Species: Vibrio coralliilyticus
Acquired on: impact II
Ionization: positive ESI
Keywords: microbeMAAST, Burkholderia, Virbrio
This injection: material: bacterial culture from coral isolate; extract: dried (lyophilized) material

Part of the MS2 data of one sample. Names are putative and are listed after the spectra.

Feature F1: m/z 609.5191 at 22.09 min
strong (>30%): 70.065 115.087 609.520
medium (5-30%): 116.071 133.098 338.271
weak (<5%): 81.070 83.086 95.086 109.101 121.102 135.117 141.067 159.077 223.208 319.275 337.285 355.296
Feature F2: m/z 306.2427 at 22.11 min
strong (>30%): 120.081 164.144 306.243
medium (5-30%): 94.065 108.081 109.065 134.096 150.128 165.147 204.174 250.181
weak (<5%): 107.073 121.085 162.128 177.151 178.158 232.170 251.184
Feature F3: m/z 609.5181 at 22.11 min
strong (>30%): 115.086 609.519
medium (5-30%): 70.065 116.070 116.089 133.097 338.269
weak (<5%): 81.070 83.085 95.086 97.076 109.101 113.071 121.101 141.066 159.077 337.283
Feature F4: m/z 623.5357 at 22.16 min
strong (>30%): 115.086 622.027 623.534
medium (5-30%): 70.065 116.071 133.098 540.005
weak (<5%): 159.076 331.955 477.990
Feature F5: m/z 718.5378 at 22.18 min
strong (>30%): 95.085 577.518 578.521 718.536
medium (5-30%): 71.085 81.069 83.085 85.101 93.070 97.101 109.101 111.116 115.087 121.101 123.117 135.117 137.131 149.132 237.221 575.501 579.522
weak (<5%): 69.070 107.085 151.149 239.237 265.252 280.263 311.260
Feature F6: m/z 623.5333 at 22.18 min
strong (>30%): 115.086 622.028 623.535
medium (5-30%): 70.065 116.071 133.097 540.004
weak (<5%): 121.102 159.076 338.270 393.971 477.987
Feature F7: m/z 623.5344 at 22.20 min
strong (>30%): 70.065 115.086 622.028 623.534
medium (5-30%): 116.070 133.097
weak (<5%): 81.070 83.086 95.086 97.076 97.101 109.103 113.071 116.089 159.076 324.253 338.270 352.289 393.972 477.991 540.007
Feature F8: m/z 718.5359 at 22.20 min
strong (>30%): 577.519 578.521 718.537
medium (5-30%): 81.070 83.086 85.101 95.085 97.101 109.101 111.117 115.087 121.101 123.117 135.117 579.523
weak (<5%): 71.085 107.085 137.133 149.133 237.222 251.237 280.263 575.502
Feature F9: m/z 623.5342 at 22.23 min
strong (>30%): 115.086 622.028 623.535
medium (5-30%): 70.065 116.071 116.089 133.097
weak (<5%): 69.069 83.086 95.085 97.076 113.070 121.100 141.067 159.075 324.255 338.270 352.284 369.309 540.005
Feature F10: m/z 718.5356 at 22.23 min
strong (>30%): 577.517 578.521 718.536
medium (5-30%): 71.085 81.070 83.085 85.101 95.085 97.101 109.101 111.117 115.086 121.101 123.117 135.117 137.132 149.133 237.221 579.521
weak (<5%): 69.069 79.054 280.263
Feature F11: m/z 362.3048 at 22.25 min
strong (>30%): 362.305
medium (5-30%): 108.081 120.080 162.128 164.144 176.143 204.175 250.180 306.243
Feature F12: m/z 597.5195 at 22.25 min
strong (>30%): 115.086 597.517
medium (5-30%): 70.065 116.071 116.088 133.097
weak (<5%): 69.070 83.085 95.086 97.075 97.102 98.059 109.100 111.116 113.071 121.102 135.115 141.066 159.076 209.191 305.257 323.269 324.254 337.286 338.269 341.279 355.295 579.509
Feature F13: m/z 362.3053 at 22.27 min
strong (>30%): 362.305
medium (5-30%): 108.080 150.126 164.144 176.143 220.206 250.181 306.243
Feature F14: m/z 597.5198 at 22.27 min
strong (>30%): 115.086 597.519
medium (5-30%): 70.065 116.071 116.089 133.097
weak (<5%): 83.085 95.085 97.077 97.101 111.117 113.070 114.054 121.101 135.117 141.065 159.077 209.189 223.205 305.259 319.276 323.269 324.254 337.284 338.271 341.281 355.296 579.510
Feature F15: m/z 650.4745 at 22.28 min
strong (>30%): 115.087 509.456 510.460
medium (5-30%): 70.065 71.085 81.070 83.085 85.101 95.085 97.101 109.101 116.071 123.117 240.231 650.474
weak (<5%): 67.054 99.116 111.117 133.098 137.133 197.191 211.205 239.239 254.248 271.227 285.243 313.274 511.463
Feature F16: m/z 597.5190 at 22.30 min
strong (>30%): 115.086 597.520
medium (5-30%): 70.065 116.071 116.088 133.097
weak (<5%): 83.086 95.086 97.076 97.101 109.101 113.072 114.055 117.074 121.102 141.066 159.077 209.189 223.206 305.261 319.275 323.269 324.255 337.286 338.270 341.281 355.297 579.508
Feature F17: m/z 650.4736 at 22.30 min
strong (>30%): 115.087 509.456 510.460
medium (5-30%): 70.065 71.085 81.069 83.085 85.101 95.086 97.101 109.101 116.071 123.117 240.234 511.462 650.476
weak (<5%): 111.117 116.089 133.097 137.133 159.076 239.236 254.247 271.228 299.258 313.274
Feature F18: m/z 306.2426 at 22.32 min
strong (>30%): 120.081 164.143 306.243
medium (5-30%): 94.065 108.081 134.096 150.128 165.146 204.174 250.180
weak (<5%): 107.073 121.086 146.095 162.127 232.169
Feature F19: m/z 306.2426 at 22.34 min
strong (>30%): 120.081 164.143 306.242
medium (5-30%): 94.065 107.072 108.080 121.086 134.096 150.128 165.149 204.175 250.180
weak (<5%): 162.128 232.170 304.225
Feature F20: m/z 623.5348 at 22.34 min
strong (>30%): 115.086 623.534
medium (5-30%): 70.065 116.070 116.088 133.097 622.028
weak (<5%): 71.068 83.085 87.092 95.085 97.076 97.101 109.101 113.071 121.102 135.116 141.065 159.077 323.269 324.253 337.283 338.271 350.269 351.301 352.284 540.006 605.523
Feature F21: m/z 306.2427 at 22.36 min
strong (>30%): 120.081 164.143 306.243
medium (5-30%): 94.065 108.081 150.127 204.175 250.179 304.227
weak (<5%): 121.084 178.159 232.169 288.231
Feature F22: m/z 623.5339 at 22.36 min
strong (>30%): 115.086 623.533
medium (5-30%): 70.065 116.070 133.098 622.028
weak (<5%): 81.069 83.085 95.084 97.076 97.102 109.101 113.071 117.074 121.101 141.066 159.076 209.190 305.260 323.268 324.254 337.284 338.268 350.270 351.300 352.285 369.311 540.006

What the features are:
F1 (609.5191): Ion C36H69N2O5+, likely [M+H]+ of C36H68N2O5; structure open. Class: Carboxylic acids and derivatives. (p = 0.99).
Chance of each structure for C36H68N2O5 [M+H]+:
  CCCCCCC=CCCCCCCCC(=O)OC(CCCCCCC)CCCCCCC(=O)NC(CCCN)C(=O)O (0.15)
  CCCCCC=CCCCCCCCC(=O)OC(CCCCCCCC)CCCCCCC(=O)NC(CCCN)C(=O)O (0.04)
  CCCCCCC=CCCCCCCCC(=O)OC(CCCCCCCCCCCC)CC(=O)NC(CCCN)C(=O)O (in silico) (0.04)
  CCCCCCC=CCCCCCCCC(=O)OC(CCCCCCCC)CCCCCC(=O)NC(CCCN)C(=O)O (in silico) (0.03)
  none of these (0.74)
Assigned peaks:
  70.065 C4H8N+
  115.087 C5H11N2O+
  116.071 C5H10NO2+
  133.098 C5H13N2O2+
  159.077 C6H11N2O3+
  337.285 C20H37N2O2+
  338.271 C20H36NO3+
  609.520 C36H69N2O5+ precursor
F2 (306.2427): The ion is C19H32NO2+.
Assigned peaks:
  94.065 C6H8N+
  108.081 C7H10N+
  109.065 C7H9O+
  120.081 C8H10N+
  134.096 C9H12N+
  150.128 C10H16N+
  162.128 C11H16N+
  164.144 C11H18N+
  178.158 C12H20N+
  204.174 C14H22N+
  232.170 C15H22NO+
  250.181 C15H24NO2+
  306.243 C19H32NO2+ precursor
F3 (609.5181): Ion C36H69N2O5+, likely [M+H]+ of C36H68N2O5; structure open. Class: Carboxylic acids and derivatives.
Chance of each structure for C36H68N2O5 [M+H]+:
  CCCCCCC=CCCCCCCCC(=O)OC(CCCCCCC)CCCCCCC(=O)NC(CCCN)C(=O)O (0.15)
  CCCCCC=CCCCCCCCC(=O)OC(CCCCCCCC)CCCCCCC(=O)NC(CCCN)C(=O)O (0.04)
  CCCCCCC=CCCCCCCCC(=O)OC(CCCCCCCCCCCC)CC(=O)NC(CCCN)C(=O)O (in silico) (0.04)
  CCCCCCC=CCCCCCCCC(=O)OC(CCCCCCCC)CCCCCC(=O)NC(CCCN)C(=O)O (in silico) (0.03)
  none of these (0.74)
Assigned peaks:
  70.065 C4H8N+
  115.086 C5H11N2O+
  116.070 C5H10NO2+
  133.097 C5H13N2O2+
  338.269 C20H36NO3+
  609.519 C36H69N2O5+ precursor
F4 (623.5357): Ion C37H71N2O5+, likely [M+H]+ of C37H70N2O5; structure open. Class: Carboxylic acids and derivatives. (p = 0.96).
Chance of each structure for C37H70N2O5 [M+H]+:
  CCCCCCC=CCCCCCCCC(=O)OC(CCCCCCCCCCCCC)CC(=O)NC(CCCN)C(=O)O (in silico) (0.12)
  CCCCCCC=CCCCCCCCC(=O)OC(CCCCCCCC)CCCCCCC(=O)NC(CCCN)C(=O)O (0.10)
  CCCCCCC=CCCCCCCCC(=O)OC(CCCCCCC)CCCCCCCC(=O)NC(CCCN)C(=O)O (in silico) (0.03)
  none of these (0.75)
Assigned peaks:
  70.065 C4H8N+
  115.086 C5H11N2O+
  116.071 C5H10NO2+
  133.098 C5H13N2O2+
  623.534 C37H71N2O5+ precursor
F5 (718.5378): Fragments are those of a phosphatidylethanolamine. Mass fits PE 34:1, C39H76NO8P, as [M+H]+.
Assigned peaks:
  71.085 C5H11+
  81.069 C6H9+
  83.085 C6H11+
  85.101 C6H13+
  93.070 C7H9+
  95.085 C7H11+
  97.101 C7H13+
  109.101 C8H13+
  111.116 C8H15+
  121.101 C9H13+
  123.117 C9H15+
  135.117 C10H15+
  137.131 C10H17+
  149.132 C11H17+
  237.221 C16H29O+
  239.237 C16H31O+
  280.263 C18H34NO+
  575.501 C37H67O4+
  577.518 C37H69O4+
  718.536 C39H77NO8P+ precursor
F6 (623.5333): Ion C37H71N2O5+, likely [M+H]+ of C37H70N2O5; structure open. Class: Carboxylic acids and derivatives.
Chance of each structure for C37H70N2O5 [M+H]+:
  CCCCCCC=CCCCCCCCC(=O)OC(CCCCCCCCCCCCC)CC(=O)NC(CCCN)C(=O)O (in silico) (0.12)
  CCCCCCC=CCCCCCCCC(=O)OC(CCCCCCCC)CCCCCCC(=O)NC(CCCN)C(=O)O (0.10)
  CCCCCCC=CCCCCCCCC(=O)OC(CCCCCCC)CCCCCCCC(=O)NC(CCCN)C(=O)O (in silico) (0.03)
  none of these (0.75)
Assigned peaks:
  70.065 C4H8N+
  115.086 C5H11N2O+
  116.071 C5H10NO2+
  133.097 C5H13N2O2+
  159.076 C6H11N2O3+
  623.535 C37H71N2O5+ precursor
F7 (623.5344): Ion C37H71N2O5+, likely [M+H]+ of C37H70N2O5; structure open.
Chance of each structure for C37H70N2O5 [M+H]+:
  CCCCCCC=CCCCCCCCC(=O)OC(CCCCCCCCCCCCC)CC(=O)NC(CCCN)C(=O)O (in silico) (0.12)
  CCCCCCC=CCCCCCCCC(=O)OC(CCCCCCCC)CCCCCCC(=O)NC(CCCN)C(=O)O (0.10)
  CCCCCCC=CCCCCCCCC(=O)OC(CCCCCCC)CCCCCCCC(=O)NC(CCCN)C(=O)O (in silico) (0.03)
  none of these (0.75)
Assigned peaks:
  70.065 C4H8N+
  115.086 C5H11N2O+
  116.070 C5H10NO2+
  133.097 C5H13N2O2+
  159.076 C6H11N2O3+
  623.534 C37H71N2O5+ precursor
F8 (718.5359): [M+H]+ of PE 34:1, C39H76NO8P (rule-based lipid annotation).
Assigned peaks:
  81.070 C6H9+
  83.086 C6H11+
  85.101 C6H13+
  95.085 C7H11+
  97.101 C7H13+
  107.085 C8H11+
  109.101 C8H13+
  111.117 C8H15+
  121.101 C9H13+
  123.117 C9H15+
  135.117 C10H15+
  137.133 C10H17+
  149.133 C11H17+
  280.263 C18H34NO+
  575.502 C37H67O4+
  577.519 C37H69O4+
  718.537 C39H77NO8P+ precursor
F9 (623.5342): Ion C37H71N2O5+, likely [M+H]+ of C37H70N2O5; structure open. Class: Carboxylic acids and derivatives. (p = 0.98).
Chance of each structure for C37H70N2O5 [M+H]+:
  CCCCCCC=CCCCCCCCC(=O)OC(CCCCCCCCCCCCC)CC(=O)NC(CCCN)C(=O)O (in silico) (0.12)
  CCCCCCC=CCCCCCCCC(=O)OC(CCCCCCCC)CCCCCCC(=O)NC(CCCN)C(=O)O (0.10)
  CCCCCCC=CCCCCCCCC(=O)OC(CCCCCCC)CCCCCCCC(=O)NC(CCCN)C(=O)O (in silico) (0.03)
  none of these (0.75)
Assigned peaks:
  70.065 C4H8N+
  115.086 C5H11N2O+
  116.071 C5H10NO2+
  133.097 C5H13N2O2+
  623.535 C37H71N2O5+ precursor
F10 (718.5356): PE 34:1, C39H76NO8P, [M+H]+; phosphatidylethanolamine by its class-specific fragments.
Assigned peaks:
  71.085 C5H11+
  81.070 C6H9+
  83.085 C6H11+
  85.101 C6H13+
  95.085 C7H11+
  97.101 C7H13+
  109.101 C8H13+
  111.117 C8H15+
  121.101 C9H13+
  123.117 C9H15+
  135.117 C10H15+
  137.132 C10H17+
  149.133 C11H17+
  237.221 C16H29O+
  280.263 C18H34NO+
  577.517 C37H69O4+
  718.536 C39H77NO8P+ precursor
F11 (362.3048): The ion is C23H40NO2+. (p = 0.99).
Assigned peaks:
  108.081 C7H10N+
  120.080 C8H10N+
  162.128 C11H16N+
  164.144 C11H18N+
  176.143 C12H18N+
  204.175 C14H22N+
  250.180 C15H24NO2+
  306.243 C19H32NO2+
  362.305 C23H40NO2+ precursor
F12 (597.5195): Ion C35H69N2O5+, likely [M+H]+ of C35H68N2O5; structure open. Class: Carboxylic acids and derivatives.
Chance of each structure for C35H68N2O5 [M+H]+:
  CCCCCCCCCCCCCCCC(=O)OC(CCCCCCCCCCC)CC(=O)NC(CCCN)C(=O)O (in silico) (0.17)
  CCCCCCCCCCCCCCCC(=O)OC(CCCCCC)CCCCCCC(=O)NC(CCCN)C(=O)O (0.13)
  none of these (0.70)
Assigned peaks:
  70.065 C4H8N+
  115.086 C5H11N2O+
  116.071 C5H10NO2+
  133.097 C5H13N2O2+
  597.517 C35H69N2O5+ precursor
F13 (362.3053): The ion is C23H40NO2+. (p = 0.99).
Assigned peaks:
  108.080 C7H10N+
  164.144 C11H18N+
  176.143 C12H18N+
  220.206 C15H26N+
  250.181 C15H24NO2+
  306.243 C19H32NO2+
  362.305 C23H40NO2+ precursor
F14 (597.5198): Ion C35H69N2O5+, likely [M+H]+ of C35H68N2O5; structure open. Class: Carboxylic acids and derivatives. (p = 0.99).
Chance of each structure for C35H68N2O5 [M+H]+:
  CCCCCCCCCCCCCCCC(=O)OC(CCCCCCCCCCC)CC(=O)NC(CCCN)C(=O)O (in silico) (0.17)
  CCCCCCCCCCCCCCCC(=O)OC(CCCCCC)CCCCCCC(=O)NC(CCCN)C(=O)O (0.13)
  none of these (0.70)
Assigned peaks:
  70.065 C4H8N+
  115.086 C5H11N2O+
  116.071 C5H10NO2+
  133.097 C5H13N2O2+
  324.254 C19H34NO3+
  338.271 C20H36NO3+
  597.519 C35H69N2O5+ precursor
F15 (650.4745): PE 29:0, C34H68NO8P, [M+H]+; phosphatidylethanolamine by its class-specific fragments.
Assigned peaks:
  70.065 C4H8N+
  71.085 C5H11+
  81.070 C6H9+
  83.085 C6H11+
  85.101 C6H13+
  95.085 C7H11+
  97.101 C7H13+
  109.101 C8H13+
  116.071 C5H10NO2+
  123.117 C9H15+
  137.133 C10H17+
  240.231 C15H30NO+
  509.456 C32H61O4+
  650.474 C34H69NO8P+ precursor
F16 (597.5190): Ion C35H69N2O5+, likely [M+H]+ of C35H68N2O5; structure open. Class: Carboxylic acids and derivatives. (p = 0.99).
Chance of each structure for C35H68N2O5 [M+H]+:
  CCCCCCCCCCCCCCCC(=O)OC(CCCCCCCCCCC)CC(=O)NC(CCCN)C(=O)O (in silico) (0.17)
  CCCCCCCCCCCCCCCC(=O)OC(CCCCCC)CCCCCCC(=O)NC(CCCN)C(=O)O (0.13)
  none of these (0.70)
Assigned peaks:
  70.065 C4H8N+
  115.086 C5H11N2O+
  116.071 C5H10NO2+
  133.097 C5H13N2O2+
  338.270 C20H36NO3+
  597.520 C35H69N2O5+ precursor
F17 (650.4736): Fragments are those of a phosphatidylethanolamine. Mass fits PE 29:0, C34H68NO8P, as [M+H]+.
Assigned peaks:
  70.065 C4H8N+
  71.085 C5H11+
  81.069 C6H9+
  83.085 C6H11+
  85.101 C6H13+
  95.086 C7H11+
  97.101 C7H13+
  109.101 C8H13+
  116.071 C5H10NO2+
  123.117 C9H15+
  240.234 C15H30NO+
  509.456 C32H61O4+
  650.476 C34H69NO8P+ precursor
F18 (306.2426): The ion is C19H32NO2+.
Assigned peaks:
  94.065 C6H8N+
  108.081 C7H10N+
  120.081 C8H10N+
  134.096 C9H12N+
  146.095 C10H12N+
  150.128 C10H16N+
  162.127 C11H16N+
  164.143 C11H18N+
  204.174 C14H22N+
  232.169 C15H22NO+
  250.180 C15H24NO2+
  306.243 C19H32NO2+ precursor
F19 (306.2426): The ion is C19H32NO2+. (p = 0.99).
Assigned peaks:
  94.065 C6H8N+
  108.080 C7H10N+
  120.081 C8H10N+
  134.096 C9H12N+
  150.128 C10H16N+
  162.128 C11H16N+
  164.143 C11H18N+
  204.175 C14H22N+
  232.170 C15H22NO+
  250.180 C15H24NO2+
  306.242 C19H32NO2+ precursor
F20 (623.5348): Ion C37H71N2O5+, likely [M+H]+ of C37H70N2O5; structure open. Class: Carboxylic acids and derivatives. (p = 0.97).
Chance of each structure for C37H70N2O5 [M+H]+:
  CCCCCCC=CCCCCCCCC(=O)OC(CCCCCCCCCCCCC)CC(=O)NC(CCCN)C(=O)O (in silico) (0.12)
  CCCCCCC=CCCCCCCCC(=O)OC(CCCCCCCC)CCCCCCC(=O)NC(CCCN)C(=O)O (0.10)
  CCCCCCC=CCCCCCCCC(=O)OC(CCCCCCC)CCCCCCCC(=O)NC(CCCN)C(=O)O (in silico) (0.03)
  none of these (0.75)
Assigned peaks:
  70.065 C4H8N+
  115.086 C5H11N2O+
  116.070 C5H10NO2+
  133.097 C5H13N2O2+
  623.534 C37H71N2O5+ precursor
F21 (306.2427): The ion is C19H32NO2+.
Assigned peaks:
  94.065 C6H8N+
  108.081 C7H10N+
  120.081 C8H10N+
  150.127 C10H16N+
  164.143 C11H18N+
  178.159 C12H20N+
  204.175 C14H22N+
  232.169 C15H22NO+
  250.179 C15H24NO2+
  288.231 C19H30NO+
  306.243 C19H32NO2+ precursor
F22 (623.5339): Ion C37H71N2O5+, likely [M+H]+ of C37H70N2O5; structure open. Class: Carboxylic acids and derivatives. (p = 0.97).
Chance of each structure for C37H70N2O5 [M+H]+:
  CCCCCCC=CCCCCCCCC(=O)OC(CCCCCCCCCCCCC)CC(=O)NC(CCCN)C(=O)O (in silico) (0.12)
  CCCCCCC=CCCCCCCCC(=O)OC(CCCCCCCC)CCCCCCC(=O)NC(CCCN)C(=O)O (0.10)
  CCCCCCC=CCCCCCCCC(=O)OC(CCCCCCC)CCCCCCCC(=O)NC(CCCN)C(=O)O (in silico) (0.03)
  none of these (0.75)
Assigned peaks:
  70.065 C4H8N+
  115.086 C5H11N2O+
  116.070 C5H10NO2+
  133.098 C5H13N2O2+
  623.533 C37H71N2O5+ precursor
